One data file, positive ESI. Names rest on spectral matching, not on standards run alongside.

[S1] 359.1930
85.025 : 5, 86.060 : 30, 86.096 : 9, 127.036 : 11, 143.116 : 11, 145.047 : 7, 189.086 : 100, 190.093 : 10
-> Likely formula C15H26N4O6 ([M+H]+, ion C15H27N4O6+). Class: Carboxylic acids and derivatives. Observed at 0.6 min.
Peak assignments: 189.086 = C7H13N2O4+; 143.116 = C7H15N2O+; 86.096 = C5H12N+; 86.060 = C4H8NO+
Chance of each structure for C15H26N4O6 [M+H]+: CC(C)CC(NC(=O)CN)C(=O)N1CC(O)CC1C(=O)NCC(=O)O (in silico) 0.10; CCC(C)C(NC(=O)CN)C(=O)N1CC(O)CC1C(=O)NCC(=O)O (in silico) 0.04; none of these 0.86

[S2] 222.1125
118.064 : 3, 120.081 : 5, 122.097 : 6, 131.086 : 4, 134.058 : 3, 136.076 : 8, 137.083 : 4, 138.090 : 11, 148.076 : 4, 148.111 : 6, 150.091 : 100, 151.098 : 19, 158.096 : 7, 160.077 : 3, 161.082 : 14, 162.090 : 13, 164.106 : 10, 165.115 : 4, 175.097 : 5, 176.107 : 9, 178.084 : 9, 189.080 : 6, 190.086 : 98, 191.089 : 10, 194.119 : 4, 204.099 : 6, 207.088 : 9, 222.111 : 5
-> Likely formula C12H15NO3 ([M+H]+, ion C12H16NO3+). Observed at 0.7 min.
Peak assignments: 222.111 = C12H16NO3+ (precursor); 190.086 = C11H12NO2+ (loss of CH4O); 178.084 = C10H12NO2+ (loss of C2H4O); 176.107 = C11H14NO+ (loss of CH2O2); 164.106 = C10H14NO+ (loss of C2H2O2); 162.090 = C10H12NO+ (loss of C2H4O2); 158.096 = C11H12N+ (loss of CH2O2 + H2O); 150.091 = C9H12NO+ (loss of C3H4O2); 148.111 = C10H14N+ (loss of C2H2O3); 148.076 = C9H10NO+ (loss of C3H6O2); 138.090 = C8H12NO+ (loss of C4H4O2); 136.076 = C8H10NO+ (loss of C4H6O2); 122.097 = C8H12N+; 120.081 = C8H10N+

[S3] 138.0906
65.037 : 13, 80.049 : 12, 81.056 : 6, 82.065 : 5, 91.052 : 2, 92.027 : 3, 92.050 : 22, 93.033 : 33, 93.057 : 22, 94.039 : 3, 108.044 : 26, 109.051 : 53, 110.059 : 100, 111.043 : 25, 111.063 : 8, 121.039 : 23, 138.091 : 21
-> Likely formula C8H11NO ([M+H]+, ion C8H12NO+). Observed at 0.8 min.
Peak assignments: 138.091 = C8H12NO+ (precursor); 110.059 = C6H8NO+ (loss of C2H4); 108.044 = C6H6NO+ (loss of C2H6); 93.033 = C6H5O+ (loss of C2H7N); 92.050 = C6H6N+ (loss of C2H6O); 82.065 = C5H8N+ (loss of C3H4O); 80.049 = C5H6N+ (loss of C3H6O); 65.037 = C5H5+ (loss of C3H7NO)

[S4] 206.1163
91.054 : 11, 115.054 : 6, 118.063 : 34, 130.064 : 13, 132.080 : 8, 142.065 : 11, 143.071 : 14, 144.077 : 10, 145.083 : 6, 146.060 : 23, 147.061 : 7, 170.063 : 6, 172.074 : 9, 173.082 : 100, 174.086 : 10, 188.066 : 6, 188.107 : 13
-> Likely formula C12H15NO2 ([M+H]+, ion C12H16NO2+). Class: Indoles and derivatives. Observed at 1.0 min.
Peak assignments: 188.107 = C12H14NO+ (loss of H2O); 172.074 = C11H10NO+ (loss of CH6O); 146.060 = C9H8NO+ (loss of C3H8O); 142.065 = C10H8N+ (loss of C2H8O2); 132.080 = C9H10N+ (loss of C3H6O2); 130.064 = C9H8N+ (loss of C3H8O2); 118.063 = C8H8N+ (loss of C4H8O2); 115.054 = C9H7+ (loss of C3H9NO2); 91.054 = C7H7+

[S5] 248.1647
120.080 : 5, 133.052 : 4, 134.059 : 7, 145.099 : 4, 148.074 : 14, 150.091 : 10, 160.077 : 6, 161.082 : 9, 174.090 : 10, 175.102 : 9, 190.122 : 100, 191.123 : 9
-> Likely formula C15H21NO2 ([M+H]+, ion C15H22NO2+). Observed at 2.7 min.
Peak assignments: 190.122 = C12H16NO+ (loss of C3H6O); 174.090 = C11H12NO+ (loss of C4H10O); 150.091 = C9H12NO+ (loss of C6H10O); 148.074 = C9H10NO+; 134.059 = C8H8NO+; 120.080 = C8H10N+

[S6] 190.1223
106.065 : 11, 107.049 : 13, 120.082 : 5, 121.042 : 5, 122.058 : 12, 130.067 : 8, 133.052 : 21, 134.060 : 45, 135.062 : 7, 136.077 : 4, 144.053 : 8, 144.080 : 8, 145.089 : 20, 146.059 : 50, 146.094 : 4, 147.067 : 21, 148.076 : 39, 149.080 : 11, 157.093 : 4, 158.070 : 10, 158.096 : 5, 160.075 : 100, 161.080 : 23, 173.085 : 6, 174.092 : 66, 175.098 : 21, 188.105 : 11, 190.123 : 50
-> Likely formula C12H15NO ([M+H]+, ion C12H16NO+). Observed at 2.8 min.
Peak assignments: 190.123 = C12H16NO+ (precursor); 174.092 = C11H12NO+ (loss of CH4); 160.075 = C10H10NO+ (loss of C2H6); 158.096 = C11H12N+ (loss of CH4O); 148.076 = C9H10NO+ (loss of C3H6); 146.059 = C9H8NO+ (loss of C3H8); 144.080 = C10H10N+ (loss of C2H6O); 134.060 = C8H8NO+ (loss of C4H8); 122.058 = C7H8NO+ (loss of C5H8); 120.082 = C8H10N+ (loss of C4H6O); 107.049 = C7H7O+ (loss of C5H9N); 106.065 = C7H8N+ (loss of C5H8O)
Chance of each structure for C12H15NO [M+H]+: 2,2,4-trimethyl-1H-quinolin-6-ol, CC1=CC(C)(C)Nc2ccc(O)cc21 0.17; 2,2,4-trimethyl-1H-quinolin-7-ol, CC1=CC(C)(C)Nc2cc(O)ccc21 0.07; none of these 0.76

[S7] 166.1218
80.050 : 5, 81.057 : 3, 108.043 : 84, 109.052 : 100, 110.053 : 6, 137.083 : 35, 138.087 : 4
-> Composition C10H16NO+; not identified further. Class: Phenol ethers. Observed at 2.9 min.
Peak assignments: 108.043 = C6H6NO+ (loss of C4H10); 80.050 = C5H6N+ (loss of C5H10O)

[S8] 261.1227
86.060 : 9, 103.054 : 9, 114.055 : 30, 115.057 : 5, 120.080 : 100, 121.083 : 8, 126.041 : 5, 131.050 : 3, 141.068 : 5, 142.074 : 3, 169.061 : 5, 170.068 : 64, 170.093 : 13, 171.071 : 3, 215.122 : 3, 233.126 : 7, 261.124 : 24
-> C14H16N2O3, [M+H]+: cyclo(Phe-4-Hyp) or an isomer (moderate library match). O=C1NC(Cc2ccccc2)C(=O)N2CC(O)CC12. Class: Organic acids and derivatives > Carboxylic acids and derivatives. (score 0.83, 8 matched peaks). Observed at 3.0 min.
Peak assignments: 261.124 = C14H17N2O3+ (precursor); 233.126 = C13H17N2O2+ (loss of CO); 120.080 = C8H10N+; 114.055 = C5H8NO2+; 103.054 = C8H7+

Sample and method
Source given for the study: food metagenome
Instrument: maXis
Sample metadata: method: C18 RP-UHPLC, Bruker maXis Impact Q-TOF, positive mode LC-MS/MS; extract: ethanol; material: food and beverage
Title: Global Foodomics dataset 3500
Tags: food
Accession: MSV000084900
